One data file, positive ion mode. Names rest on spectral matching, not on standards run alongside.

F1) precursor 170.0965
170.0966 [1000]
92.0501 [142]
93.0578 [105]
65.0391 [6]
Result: Ion formula C12H12N+; adduct and structure open. tR 11 s.
Peak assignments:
- 65.0391 C5H5+
- 92.0501 C6H6N+ (loss of C6H6)
- 93.0578 C6H7N+•
- 170.0966 precursor

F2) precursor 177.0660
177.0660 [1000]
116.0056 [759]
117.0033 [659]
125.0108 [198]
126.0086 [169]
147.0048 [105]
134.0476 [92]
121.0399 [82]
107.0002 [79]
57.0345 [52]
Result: No confident match or formula. tR 25 s.

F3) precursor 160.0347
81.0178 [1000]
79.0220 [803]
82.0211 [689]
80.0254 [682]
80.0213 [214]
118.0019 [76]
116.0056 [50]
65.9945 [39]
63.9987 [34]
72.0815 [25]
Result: Unassigned. tR 27 s.

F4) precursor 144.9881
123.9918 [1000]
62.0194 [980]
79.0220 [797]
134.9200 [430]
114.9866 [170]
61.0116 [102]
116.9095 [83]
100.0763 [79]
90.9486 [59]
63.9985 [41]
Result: Unassigned. tR 33 s.

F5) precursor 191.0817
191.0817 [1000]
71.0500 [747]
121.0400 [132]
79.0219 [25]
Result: Likely formula C10H10N2O2 ([M+H]+, ion C10H11N2O2+). tR 35 s.
Peak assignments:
- 71.0500 C4H7O+
- 121.0400 C6H5N2O+ (loss of C4H6O)
- 191.0817 precursor

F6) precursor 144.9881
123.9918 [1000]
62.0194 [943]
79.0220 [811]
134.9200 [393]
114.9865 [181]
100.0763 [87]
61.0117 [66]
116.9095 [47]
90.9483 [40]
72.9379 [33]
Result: Not annotated. tR 36 s.

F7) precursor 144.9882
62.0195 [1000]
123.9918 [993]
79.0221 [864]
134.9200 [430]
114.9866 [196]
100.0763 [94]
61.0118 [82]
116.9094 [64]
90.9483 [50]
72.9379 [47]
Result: No annotation. tR 38 s.

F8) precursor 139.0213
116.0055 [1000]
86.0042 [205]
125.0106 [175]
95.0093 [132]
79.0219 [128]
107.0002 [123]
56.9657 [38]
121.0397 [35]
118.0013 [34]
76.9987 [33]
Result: Not annotated. tR 50 s.

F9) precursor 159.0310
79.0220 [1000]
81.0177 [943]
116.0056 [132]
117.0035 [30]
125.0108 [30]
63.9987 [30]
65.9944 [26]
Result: Unassigned. tR 51 s.

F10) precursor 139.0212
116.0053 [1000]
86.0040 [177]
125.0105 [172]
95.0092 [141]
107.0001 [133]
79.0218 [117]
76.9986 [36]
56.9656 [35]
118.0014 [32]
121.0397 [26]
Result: Unassigned. tR 53 s.

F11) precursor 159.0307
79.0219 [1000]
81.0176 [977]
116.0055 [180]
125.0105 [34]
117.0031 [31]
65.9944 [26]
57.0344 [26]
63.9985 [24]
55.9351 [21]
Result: Unassigned. tR 54 s.

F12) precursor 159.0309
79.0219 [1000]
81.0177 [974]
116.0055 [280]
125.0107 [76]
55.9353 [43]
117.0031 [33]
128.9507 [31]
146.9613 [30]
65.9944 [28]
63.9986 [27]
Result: No confident match or formula. tR 59 s.

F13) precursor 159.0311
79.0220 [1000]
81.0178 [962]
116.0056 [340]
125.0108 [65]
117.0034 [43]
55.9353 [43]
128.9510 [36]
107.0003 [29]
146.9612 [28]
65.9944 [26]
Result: Not annotated. tR 61 s.

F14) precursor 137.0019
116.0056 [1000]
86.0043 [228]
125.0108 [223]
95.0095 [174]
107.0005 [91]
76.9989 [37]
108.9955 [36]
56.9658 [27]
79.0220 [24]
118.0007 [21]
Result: Unknown. tR 62 s.

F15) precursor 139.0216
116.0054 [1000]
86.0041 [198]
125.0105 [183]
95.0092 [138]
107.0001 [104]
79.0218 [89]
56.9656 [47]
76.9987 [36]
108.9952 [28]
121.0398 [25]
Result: No confident match or formula. tR 63 s.

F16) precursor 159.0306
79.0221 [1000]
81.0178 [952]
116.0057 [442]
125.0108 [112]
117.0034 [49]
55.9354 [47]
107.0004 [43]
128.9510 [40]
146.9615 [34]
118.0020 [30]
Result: No confident match or formula. tR 64 s.

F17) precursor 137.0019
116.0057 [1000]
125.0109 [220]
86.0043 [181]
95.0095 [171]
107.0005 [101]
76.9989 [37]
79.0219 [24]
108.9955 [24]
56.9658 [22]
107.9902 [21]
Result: Not annotated. tR 65 s.

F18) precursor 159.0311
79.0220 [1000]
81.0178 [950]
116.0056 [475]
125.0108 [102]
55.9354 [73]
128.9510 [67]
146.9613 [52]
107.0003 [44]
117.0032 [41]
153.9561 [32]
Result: Unknown. tR 67 s.

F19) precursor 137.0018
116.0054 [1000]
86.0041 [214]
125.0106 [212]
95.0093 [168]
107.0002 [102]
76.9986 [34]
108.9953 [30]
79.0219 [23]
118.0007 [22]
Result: Not annotated. tR 67 s.

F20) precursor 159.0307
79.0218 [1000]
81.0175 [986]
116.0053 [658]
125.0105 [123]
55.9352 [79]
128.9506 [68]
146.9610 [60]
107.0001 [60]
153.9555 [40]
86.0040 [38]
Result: Unassigned. tR 69 s.

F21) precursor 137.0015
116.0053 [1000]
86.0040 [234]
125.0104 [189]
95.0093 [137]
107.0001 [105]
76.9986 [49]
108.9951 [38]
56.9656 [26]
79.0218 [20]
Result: No confident match or formula. tR 71 s.

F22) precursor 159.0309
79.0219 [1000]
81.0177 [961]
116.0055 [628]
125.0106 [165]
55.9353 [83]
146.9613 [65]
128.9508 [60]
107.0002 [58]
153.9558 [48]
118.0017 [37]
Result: Unknown. tR 72 s.

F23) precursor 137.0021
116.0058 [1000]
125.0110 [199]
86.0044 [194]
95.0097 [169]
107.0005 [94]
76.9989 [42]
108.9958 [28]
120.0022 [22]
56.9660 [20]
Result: Unknown. tR 73 s.

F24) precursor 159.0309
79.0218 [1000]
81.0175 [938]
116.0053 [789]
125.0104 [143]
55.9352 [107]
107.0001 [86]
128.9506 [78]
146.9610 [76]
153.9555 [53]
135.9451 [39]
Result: Unknown. tR 75 s.

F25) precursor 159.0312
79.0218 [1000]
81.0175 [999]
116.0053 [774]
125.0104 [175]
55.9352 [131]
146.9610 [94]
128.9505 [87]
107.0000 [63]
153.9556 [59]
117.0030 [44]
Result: No annotation. tR 77 s.

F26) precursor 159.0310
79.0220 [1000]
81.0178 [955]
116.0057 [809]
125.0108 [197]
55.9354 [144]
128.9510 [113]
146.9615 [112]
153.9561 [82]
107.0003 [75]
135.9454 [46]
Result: Unknown. tR 79 s.

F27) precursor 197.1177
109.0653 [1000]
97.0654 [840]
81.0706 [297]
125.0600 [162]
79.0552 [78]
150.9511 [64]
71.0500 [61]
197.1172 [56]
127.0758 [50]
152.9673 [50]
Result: Ion formula C11H17O3+; adduct and structure open. tR 80 s.
Peak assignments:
- 71.0500 C4H7O+
- 79.0552 C6H7+
- 81.0706 C6H9+
- 97.0654 C6H9O+
- 109.0653 C7H9O+ (loss of C4H8O2)
- 125.0600 C7H9O2+ (loss of C4H8O)
- 127.0758 C7H11O2+ (loss of C4H6O)
- 197.1172 precursor

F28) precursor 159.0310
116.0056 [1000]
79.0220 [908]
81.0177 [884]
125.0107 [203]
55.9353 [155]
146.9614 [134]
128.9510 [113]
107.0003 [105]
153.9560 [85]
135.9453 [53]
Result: No confident match or formula. tR 84 s.

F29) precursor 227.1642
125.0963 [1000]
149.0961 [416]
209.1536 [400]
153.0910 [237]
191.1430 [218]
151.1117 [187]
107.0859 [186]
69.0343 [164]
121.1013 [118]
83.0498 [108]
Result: Likely formula C13H22O3 ([M+H]+, ion C13H23O3+). tR 87 s.
Peak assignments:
- 69.0343 C4H5O+
- 83.0498 C5H7O+
- 107.0859 C8H11+
- 121.1013 C9H13+
- 125.0963 C8H13O+
- 149.0961 C10H13O+ (loss of C3H10O2)
- 151.1117 C10H15O+ (loss of C3H8O2)
- 153.0910 C9H13O2+ (loss of C4H10O)
- 191.1430 C13H19O+ (loss of 2 H2O)
- 209.1536 C13H21O2+ (loss of H2O)

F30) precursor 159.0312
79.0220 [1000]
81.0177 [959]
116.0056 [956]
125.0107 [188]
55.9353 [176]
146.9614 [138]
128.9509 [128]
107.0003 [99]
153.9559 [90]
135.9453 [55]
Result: No annotation. tR 88 s.

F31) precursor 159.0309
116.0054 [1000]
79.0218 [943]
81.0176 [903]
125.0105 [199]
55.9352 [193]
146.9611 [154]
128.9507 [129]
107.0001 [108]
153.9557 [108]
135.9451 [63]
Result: Not annotated. tR 91 s.

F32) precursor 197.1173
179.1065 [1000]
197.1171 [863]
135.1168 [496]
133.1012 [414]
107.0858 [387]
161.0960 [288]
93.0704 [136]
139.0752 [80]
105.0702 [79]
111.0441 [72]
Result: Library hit: Loliolide; C11H16O3; [M+H]+; CC1(C)CC(O)CC2(C)OC(=O)C=C12. tR 95 s.
Peak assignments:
- 93.0704 C7H9+
- 105.0702 C8H9+ (loss of C3H8O3)
- 107.0858 C8H11+ (loss of C3H6O3)
- 133.1012 C10H13+ (loss of CH2O2 + H2O)
- 135.1168 C10H15+ (loss of CH2O3)
- 161.0960 C11H13O+ (loss of 2 H2O)
- 179.1065 C11H15O2+ (loss of H2O)
- 197.1171 precursor

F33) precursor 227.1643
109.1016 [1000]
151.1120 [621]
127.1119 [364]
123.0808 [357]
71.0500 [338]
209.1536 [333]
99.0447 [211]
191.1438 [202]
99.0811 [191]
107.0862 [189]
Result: Ion formula C13H23O3+; adduct and structure open. tR 104 s.
Peak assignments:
- 71.0500 C4H7O+
- 99.0447 C5H7O2+
- 99.0811 C6H11O+
- 107.0862 C8H11+
- 109.1016 C8H13+
- 123.0808 C8H11O+
- 127.1119 C8H15O+
- 151.1120 C10H15O+ (loss of C3H8O2)
- 191.1438 C13H19O+ (loss of 2 H2O)
- 209.1536 C13H21O2+ (loss of H2O)

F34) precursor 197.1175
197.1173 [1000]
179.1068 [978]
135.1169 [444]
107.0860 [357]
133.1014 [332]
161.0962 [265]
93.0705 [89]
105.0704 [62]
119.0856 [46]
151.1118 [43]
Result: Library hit: Loliolide; C11H16O3; [M+H]+; CC1(C)CC(O)CC2(C)OC(=O)C=C12. tR 105 s.
Peak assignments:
- 93.0705 C7H9+
- 105.0704 C8H9+ (loss of C3H8O3)
- 107.0860 C8H11+ (loss of C3H6O3)
- 119.0856 C9H11+ (loss of C2H6O3)
- 133.1014 C10H13+ (loss of CH2O2 + H2O)
- 135.1169 C10H15+ (loss of CH2O3)
- 151.1118 C10H15O+ (loss of CH2O2)
- 161.0962 C11H13O+ (loss of 2 H2O)
- 179.1068 C11H15O2+ (loss of H2O)
- 197.1173 precursor

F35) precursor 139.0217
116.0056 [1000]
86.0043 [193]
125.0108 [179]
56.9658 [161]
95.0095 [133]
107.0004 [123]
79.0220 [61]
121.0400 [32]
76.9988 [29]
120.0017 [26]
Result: No annotation. tR 106 s.

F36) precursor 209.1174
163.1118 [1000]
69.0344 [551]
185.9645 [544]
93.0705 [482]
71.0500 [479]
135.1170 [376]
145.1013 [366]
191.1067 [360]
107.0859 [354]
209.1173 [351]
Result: Ion formula C12H17O3+; adduct and structure open. tR 108 s.
Peak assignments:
- 69.0344 C4H5O+
- 71.0500 C4H7O+
- 93.0705 C7H9+
- 107.0859 C8H11+
- 135.1170 C10H15+ (loss of C2H2O3)
- 145.1013 C11H13+ (loss of CH2O2 + H2O)
- 163.1118 C11H15O+ (loss of CH2O2)
- 191.1067 C12H15O2+ (loss of H2O)
- 209.1173 precursor

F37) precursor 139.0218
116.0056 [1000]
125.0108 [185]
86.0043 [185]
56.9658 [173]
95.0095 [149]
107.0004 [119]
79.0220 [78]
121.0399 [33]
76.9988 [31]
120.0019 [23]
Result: No confident match or formula. tR 108 s.

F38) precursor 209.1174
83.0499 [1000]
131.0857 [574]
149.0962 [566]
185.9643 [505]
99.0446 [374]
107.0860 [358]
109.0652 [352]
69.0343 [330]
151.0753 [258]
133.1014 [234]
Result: Ion formula C12H17O3+; adduct and structure open. tR 112 s.
Peak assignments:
- 69.0343 C4H5O+
- 83.0499 C5H7O+
- 99.0446 C5H7O2+
- 107.0860 C8H11+
- 109.0652 C7H9O+
- 131.0857 C10H11+ (loss of C2H6O3)
- 133.1014 C10H13+ (loss of C2H4O3)
- 149.0962 C10H13O+ (loss of C2H4O2)
- 151.0753 C9H11O2+ (loss of C3H6O)

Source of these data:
Species: Mallotus paniculatus
Acquired on: Q Exactive
Method: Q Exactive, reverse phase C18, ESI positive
Extract: ethyl acetate (100%)
Material: leaves
Dataset: sdiv ecometabolomics toydataset
Keywords: ecometabolomics
